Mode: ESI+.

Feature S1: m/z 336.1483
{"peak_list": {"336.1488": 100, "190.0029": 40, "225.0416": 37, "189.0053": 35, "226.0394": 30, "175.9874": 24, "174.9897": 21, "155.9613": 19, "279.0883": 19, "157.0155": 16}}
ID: No annotation. CE 28.
